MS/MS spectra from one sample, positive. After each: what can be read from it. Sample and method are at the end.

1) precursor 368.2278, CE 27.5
55.0551:3 59.0498:3 67.0549:3 69.0341:9[C4H5O+] 69.0705:12[C5H9+] 71.0141:3 81.0704:5[C6H9+] 83.0860:4 85.0289:27[C4H5O2+] 91.0547:4 93.0703:23[C7H9+] 95.0858:17[C7H11+] 97.0287:8[C5H5O2+] 97.0652:21[C6H9O+] 105.0703:3 107.0859:38[C8H11+] 109.1015:15[C8H13+] 127.0390:7[C6H7O3+] 135.1169:79[C10H15+] 145.0497:7[C6H9O4+] 153.1274:100[C10H17O+] 163.0598:4 171.1378:3 194.1540:9[C12H20NO+]
Result: C16H34NO8+; most likely C16H30O8 as [M+NH4]+. No structure assigned. Confidence 0.95.

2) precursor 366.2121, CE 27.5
55.0186:4 55.0550:5[C4H7+] 59.0498:18[C3H7O+] 67.0549:7[C5H7+] 69.0343:9[C4H5O+] 71.0496:5[C4H7O+] 79.0548:6[C6H7+] 79.9254:4 81.0704:46[C6H9+] 85.0290:16[C4H5O2+] 87.0447:10[C4H7O2+] 91.0547:18[C7H7+] 93.0703:100[C7H9+] 95.0496:7[C6H7O+] 95.0859:6[C7H11+] 105.0702:18[C8H9+] 107.0858:12[C8H11+] 109.0652:8[C7H9O+] 109.1016:14[C8H13+] 111.0806:60[C7H11O+] 121.1007:8[C9H13+] 123.1172:25[C9H15+] 133.1015:21[C10H13+] 151.1116:42[C10H15O+] 169.1224:99[C10H17O2+] 187.1330:29[C10H19O3+] 288.0645:6 318.7433:5 343.3841:6
Result: C16H32NO8+; most likely C16H28O8 as [M+NH4]+. No structure assigned. Confidence 0.93.

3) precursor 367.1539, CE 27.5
55.0186:6[C3H3O+] 55.0551:4[C4H7+] 57.0708:29[C4H9+] 67.0549:5[C5H7+] 69.0706:4 79.0549:9[C6H7+] 81.0705:13[C6H9+] 85.0654:14[C5H9O+] 91.0549:7[C7H7+] 95.0860:15[C7H11+] 105.0703:46[C8H9+] 109.0650:11[C7H9O+] 117.0702:5[C9H9+] 119.0858:15[C9H11+] 121.0653:7[C8H9O+] 129.0701:6[C10H9+] 131.0856:5[C10H11+] 133.0653:11[C9H9O+] 135.0443:6[C8H7O2+] 137.0234:100[C7H5O3+] 143.0855:8[C11H11+] 147.0804:44[C10H11O+] 175.0757:10[C11H11O2+] 189.1281:15[C13H17O+] 203.1438:13[C14H19O+] 231.1379:62[C15H19O2+] 259.0951:5 367.1563:13[precursor]
Result: Tentative composition C22H23O5+. Confidence 0.79.

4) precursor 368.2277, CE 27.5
57.0707:2 59.0499:3 67.0551:3 69.0344:5[C4H5O+] 69.0708:9[C5H9+] 71.0502:3 81.0704:4[C6H9+] 85.0289:28[C4H5O2+] 89.9077:2 91.0549:3 93.0703:27[C7H9+] 95.0860:12[C7H11+] 97.0290:7[C5H5O2+] 97.0653:17[C6H9O+] 100.8640:2 105.0703:3 107.0858:35[C8H11+] 109.0297:3 109.1015:18[C8H13+] 127.0396:7[C6H7O3+] 135.1169:81[C10H15+] 139.0399:3 145.0501:9[C6H9O4+] 153.1273:100[C10H17O+] 163.0610:4 171.1386:7[C10H19O2+] 194.1546:5[C12H20NO+] 204.0888:2 223.7895:2
Result: C16H34NO8+; most likely C16H30O8 as [M+NH4]+. No structure assigned. Confidence 0.95.

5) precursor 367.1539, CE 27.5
91.0548:5[C7H7+] 95.0494:5[C6H7O+] 105.0702:5[C8H9+] 107.0495:92[C7H7O+] 109.0653:4[C7H9O+] 121.0650:10[C8H9O+] 128.0620:5 129.0699:7[C10H9+] 131.0495:13[C9H7O+] 133.0653:5[C9H9O+] 137.0595:17[C8H9O2+] 149.0603:5[C9H9O2+] 155.0852:4[C12H11+] 157.0647:5[C11H9O+] 159.0808:4[C11H11O+] 165.0705:6[C13H9+] 171.0802:5[C12H11O+] 201.0903:7[C13H13O2+] 203.1068:5[C13H15O2+] 212.0844:4 213.0914:11[C14H13O2+] 215.0856:5[C17H11+] 231.0806:9[C17H11O+] 231.1020:5[C14H15O3+] 232.0880:5 244.0884:6 245.0956:9[C18H13O+] 247.1118:9[C18H15O+] 259.1142:5 260.0851:5 273.0903:4 287.1059:5 319.1331:4[C21H19O3+] 337.1435:7[C21H21O4+] 349.1426:9 367.1538:100[precursor]
Result: Ion formula C22H23O5+; adduct and structure open. Confidence 0.97.

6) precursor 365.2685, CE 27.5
55.0550:49[C4H7+] 57.0707:10[C4H9+] 67.0549:81[C5H7+] 68.9981:16[C3HO2+] 69.0706:62[C5H9+] 71.0860:9[C5H11+] 79.0548:12[C6H7+] 81.0704:100[C6H9+] 83.0861:49[C6H11+] 91.0547:26[C7H7+] 93.0704:25[C7H9+] 95.0498:11[C6H7O+] 95.0859:93[C7H11+] 97.0287:9[C5H5O2+] 97.0650:9[C6H9O+] 97.1017:22[C7H13+] 105.0703:10[C8H9+] 109.0648:8[C7H9O+] 109.1017:46[C8H13+] 111.0447:10[C6H7O2+] 111.1174:9[C8H15+] 119.0857:9[C9H11+] 121.1013:7[C9H13+] 123.1172:18[C9H15+] 129.0180:37[C5H5O4+] 133.1011:14[C10H13+] 135.1166:9[C10H15+] 147.1161:8[C11H15+] 163.1491:8[C12H19+] 174.0967:8 245.2255:15 263.2377:10[C18H31O+] 268.2547:9 305.2482:19[C20H33O2+] 342.1675:8 365.2677:78[precursor]
Result: Ion formula C22H37O4+; adduct and structure open. Confidence 0.99.

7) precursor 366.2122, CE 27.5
55.0552:3[C4H7+] 57.0708:3[C4H9+] 59.0499:5[C3H7O+] 67.0550:13[C5H7+] 69.0344:5[C4H5O+] 69.0708:5[C5H9+] 71.0498:16[C4H7O+] 79.0551:4[C6H7+] 81.0343:2[C5H5O+] 81.0705:44[C6H9+] 83.0499:4[C5H7O+] 85.0289:11[C4H5O2+] 91.0546:10[C7H7+] 93.0703:21[C7H9+] 95.0499:3[C6H7O+] 95.0860:13[C7H11+] 105.0704:13[C8H9+] 107.0859:62[C8H11+] 109.0655:5[C7H9O+] 109.1015:24[C8H13+] 123.1170:38 133.1012:40 151.1118:59[C10H15O+] 169.1222:100[C10H17O2+] 187.1338:6[C10H19O3+]
Result: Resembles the [M+NH4]+ spectrum of 2-(hydroxymethyl)-6-(6-hydroxy-6-methyl-3-propan-2-ylcyclohex-3-en-1-yl)oxyoxane-3,4,5-triol (CC(C)C1=CCC(C)(O)C(OC2OC(CO)C(O)C(O)C2O)C1, m/z 350.2173); the precursor differs by +O. 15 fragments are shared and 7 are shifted. Formula C16H28O8, [M+NH4]+. The formula is firmer than the structure. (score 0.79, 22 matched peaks).

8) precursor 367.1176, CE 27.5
55.0186:11[C3H3O+] 57.0705:3 79.0548:5[C6H7+] 91.0547:3 95.0495:5[C6H7O+] 103.0545:5[C8H7+] 105.0699:3 107.0494:5[C7H7O+] 121.0651:3 130.0418:4 135.0441:100[C8H7O2+] 147.0440:6[C9H7O2+] 157.0651:3 159.0441:22[C10H7O2+] 160.0516:6 163.0388:3 178.0782:4 185.0596:8[C12H9O2+] 193.1014:3 202.0771:10[C16H10+•] 203.0856:12[C16H11+] 205.0645:4 219.0801:3 221.0963:4[C16H13O+] 227.0714:3 231.0804:19[C17H11O+] 243.1014:3 247.0758:3 249.0915:8[C17H13O2+] 259.0746:17 277.0857:21[C18H13O3+] 279.1016:3 289.0858:5[C19H13O3+] 303.1372:3 307.0962:24[C19H15O4+] 321.1484:3
Result: Ion formula C21H19O6+; adduct and structure open. Confidence 0.99.

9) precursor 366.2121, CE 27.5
55.0550:4[C4H7+] 55.0822:2 57.0342:4[C3H5O+] 59.0499:5[C3H7O+] 67.0549:14[C5H7+] 69.0340:4[C4H5O+] 69.0704:4 71.0498:18[C4H7O+] 79.0547:6[C6H7+] 81.0705:44[C6H9+] 83.0495:3 85.0237:2 85.0289:10[C4H5O2+] 91.0547:11[C7H7+] 93.0704:20[C7H9+] 95.0497:6[C6H7O+] 95.0861:13[C7H11+] 97.0292:5[C5H5O2+] 99.0441:3 105.0702:10[C8H9+] 107.0859:58[C8H11+] 109.0652:8[C7H9O+] 109.1012:20[C8H13+] 120.9203:3 123.1169:38[C9H15+] 133.1010:34[C10H13+] 137.0602:4 137.9367:3 139.1115:3 147.1367:3 151.1118:66[C10H15O+] 169.1223:100[C10H17O2+] 245.1396:4 249.1924:3 330.0343:3
Result: C16H32NO8+; most likely C16H28O8 as [M+NH4]+. No structure assigned. Confidence 0.99.

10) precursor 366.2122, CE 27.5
55.0548:2[C4H7+] 57.0342:4[C3H5O+] 59.0498:7[C3H7O+] 67.0549:10[C5H7+] 69.0342:7[C4H5O+] 69.0707:5[C5H9+] 71.0498:15[C4H7O+] 79.0548:3[C6H7+] 81.0342:4[C5H5O+] 81.0705:32[C6H9+] 85.0290:21[C4H5O2+] 91.0548:7[C7H7+] 93.0704:21[C7H9+] 95.0497:6[C6H7O+] 95.0860:12[C7H11+] 97.0289:4[C5H5O2+] 105.0702:14[C8H9+] 107.0859:60[C8H11+] 109.0650:6[C7H9O+] 109.1014:25[C8H13+] 112.0346:2 113.0601:3[C6H9O2+] 123.1169:36[C9H15+] 133.1013:31 145.0499:3[C6H9O4+] 151.1118:61[C10H15O+] 169.1222:100[C10H17O2+] 172.1469:2 323.8222:3 331.1733:5
Result: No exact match. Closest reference: 2-[(2E)-4-hydroxy-3,7-dimethylocta-2,6-dienoxy]-6-(hydroxymethyl)oxane-3,4,5-triol, CC(C)=CCC(O)C(C)=CCOC1OC(CO)C(O)C(O)C1O ([M+NH4]+ 350.2173), shifted by +15.9949 (+O). (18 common, 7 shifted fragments) That gives C16H28O8 ([M+NH4]+). Reads as an extra oxygen (hydroxylated or oxidized form). The link is tentative. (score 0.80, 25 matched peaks).

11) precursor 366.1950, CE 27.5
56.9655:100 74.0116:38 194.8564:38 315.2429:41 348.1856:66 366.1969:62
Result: Unknown.

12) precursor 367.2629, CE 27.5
55.0551:17[C4H7+] 67.0550:38[C5H7+] 69.0707:25[C5H9+] 79.0547:37[C6H7+] 81.0705:46[C6H9+] 91.0547:59[C7H7+] 93.0704:77[C7H9+] 95.0495:43[C6H7O+] 95.0860:58[C7H11+] 97.0654:16[C6H9O+] 105.0703:85[C8H9+] 107.0859:58[C8H11+] 109.1014:35[C8H13+] 117.0707:22[C9H9+] 119.0857:100[C9H11+] 121.1014:49[C9H13+] 129.0705:17[C10H9+] 131.0858:53[C10H11+] 133.1012:42[C10H13+] 135.0811:22[C9H11O+] 135.1174:23[C10H15+] 142.0783:22[C11H10+•] 143.0855:35[C11H11+] 145.1010:59[C11H13+] 149.0960:14[C10H13O+] 155.0860:18[C12H11+] 157.1013:42[C12H13+] 159.1164:30[C12H15+] 161.0963:29[C11H13O+] 169.1020:17[C13H13+] 171.1176:21[C13H15+] 173.1335:22[C13H17+] 183.1179:15[C14H15+] 197.1333:15[C15H17+] 209.1324:14[C16H17+] 227.1440:16[C16H19O+]
Result: Ion formula C25H35O2+; adduct and structure open. Confidence 0.99.
Ranked candidates: 0.19 CC(C=O)=CC=CC=C(C)C=CC=C(C)C=CC1C(C)=CC(O)CC1(C)C as [M+H]+ | 0.08 CC(C=O)=CC=CC=C(C)C=CC=C(C)C=CC1(O)C(C)(C)CCCC1(C)O as [M+H-H2O]+ | 0.73 not listed

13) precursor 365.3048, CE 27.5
55.0550:36[C4H7+] 57.0707:9[C4H9+] 67.0550:70[C5H7+] 69.0706:52[C5H9+] 79.0548:30[C6H7+] 81.0704:88[C6H9+] 83.0861:35[C6H11+] 91.0547:29[C7H7+] 93.0702:32[C7H9+] 95.0495:23[C6H7O+] 95.0858:61[C7H11+] 97.0651:13[C6H9O+] 97.1018:14[C7H13+] 105.0701:16[C8H9+] 107.0495:100[C7H7O+] 107.0858:24[C8H11+] 109.0646:13[C7H9O+] 109.1015:28[C8H13+] 109.9672:9 117.0703:10[C9H9+] 119.0853:16[C9H11+] 121.0652:18[C8H9O+] 121.1015:18[C9H13+] 131.0860:10[C10H11+] 133.0652:37[C9H9O+] 133.1014:14[C10H13+] 145.1018:11[C11H13+] 147.0806:77[C10H11O+] 147.1162:8[C11H15+] 313.1869:8 329.2845:27[C23H37O+] 347.2936:26 351.7782:8
Result: Ion formula C23H41O3+; adduct and structure open. Confidence 1.00.

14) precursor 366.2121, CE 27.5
51.0507:4 57.0706:5[C4H9+] 59.0499:6[C3H7O+] 60.0450:5 67.0549:19[C5H7+] 69.0341:9[C4H5O+] 71.0497:22[C4H7O+] 76.0878:4 80.0132:4 81.0706:52[C6H9+] 85.0290:29[C4H5O2+] 85.0653:6[C5H9O+] 91.0548:15[C7H7+] 93.0703:28[C7H9+] 95.0496:6[C6H7O+] 95.0860:16[C7H11+] 97.0288:7[C5H5O2+] 105.0705:16[C8H9+] 107.0859:78[C8H11+] 109.0650:7[C7H9O+] 109.1014:31[C8H13+] 123.1168:37 133.1013:49 137.0599:10 141.0701:4 151.1118:94[C10H15O+] 160.0842:5 169.1223:100[C10H17O2+] 305.1007:9
Result: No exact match. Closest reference: 2-(hydroxymethyl)-6-(6-hydroxy-6-methyl-3-propan-2-ylcyclohex-3-en-1-yl)oxyoxane-3,4,5-triol, CC(C)C1=CCC(C)(O)C(OC2OC(CO)C(O)C(O)C2O)C1 ([M+NH4]+ 350.2173), shifted by +15.9949 (+O). (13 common, 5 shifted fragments) Ion C16H32NO8+, neutral C16H28O8. Treat the relationship as a lead only. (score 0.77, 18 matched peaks).

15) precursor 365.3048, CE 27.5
55.0550:26[C4H7+] 57.0707:12[C4H9+] 67.0549:41[C5H7+] 69.0706:43[C5H9+] 71.0862:9[C5H11+] 79.0548:13[C6H7+] 81.0704:38[C6H9+] 83.0861:30[C6H11+] 85.1021:5[C6H13+] 91.0547:14[C7H7+] 93.0704:12[C7H9+] 95.0496:52[C6H7O+] 95.0860:32[C7H11+] 97.0655:4[C6H9O+] 97.1016:20[C7H13+] 105.0702:17[C8H9+] 107.0495:100[C7H7O+] 107.0856:8[C8H11+] 109.0654:4 109.1013:16[C8H13+] 111.1175:6[C8H15+] 117.0705:5[C9H9+] 119.0858:12[C9H11+] 121.0651:11[C8H9O+] 121.1015:8[C9H13+] 123.0441:9[C7H7O2+] 131.0862:5[C10H11+] 133.0648:27[C9H9O+] 133.1007:8[C10H13+] 135.1175:6[C10H15+] 147.0805:25[C10H11O+] 147.1174:5[C11H15+] 151.0754:8[C9H11O2+] 161.0966:5[C11H13O+] 329.2844:7[C23H37O+] 347.2940:23[C23H39O2+]
Result: Ion formula C23H41O3+; adduct and structure open. Confidence 1.00.
Ranked candidates for C23H40O3 [M+H]+: 0.10 CCCCCCCCC=CCCCCCCCC1(O)CC(O)C=CC1=O (in silico) | 0.03 4-[(Z)-heptadec-10-enyl]-4,6-dihydroxycyclohex-2-en-1-one, CCCCCCC=CCCCCCCCCCC1(O)C=CC(=O)C(O)C1 | 0.87 not listed

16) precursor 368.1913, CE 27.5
53.0393:5[C4H5+] 55.0186:9[C3H3O+] 69.0342:36[C4H5O+] 73.0292:8[C3H5O2+] 81.0340:21[C5H5O+] 85.0290:100[C4H5O2+] 87.0082:37[C3H3O3+] 97.0289:25[C5H5O2+] 99.0445:10[C5H7O2+] 100.0879:4 105.0187:57[C3H5O4+] 109.0288:18[C6H5O2+] 127.0390:58[C6H7O3+] 145.0496:23[C6H9O4+] 159.0287:11[C6H7O5+] 231.0497:17 357.3383:5
Result: C15H30NO9+; most likely C15H26O9 as [M+NH4]+. No structure assigned. Confidence 1.00.
Ranked candidates for C15H26O9 [M+NH4]+: 0.18 CCCCCCOC1OC(COC(=O)CC(=O)O)C(O)C(O)C1O (in silico) | 0.82 not listed

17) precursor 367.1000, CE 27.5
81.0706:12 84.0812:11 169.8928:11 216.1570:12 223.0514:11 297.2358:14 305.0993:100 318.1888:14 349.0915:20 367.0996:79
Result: Not annotated.

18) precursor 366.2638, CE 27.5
55.0550:4[C4H7+] 60.0452:68[C2H6NO+] 67.0550:11[C5H7+] 69.0707:3 79.0549:8[C6H7+] 81.0705:12[C6H9+] 88.0398:40[C3H6NO2+] 91.0546:6[C7H7+] 93.0704:13[C7H9+] 95.0860:7[C7H11+] 105.0698:3 106.0502:100[C3H8NO3+] 107.0858:7[C8H11+] 109.1014:2 121.1011:5[C9H13+] 131.0854:3 133.1010:3 135.1172:3 261.2225:4[C18H29O+]
Result: C21H36NO4+; most likely C21H35NO4 as [M+H]+. No structure assigned. Likely class: Carboxylic acids and derivatives. Confidence 0.99.

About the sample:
Study organism: Ginkgo biloba
Acquired on: Q Exactive
Data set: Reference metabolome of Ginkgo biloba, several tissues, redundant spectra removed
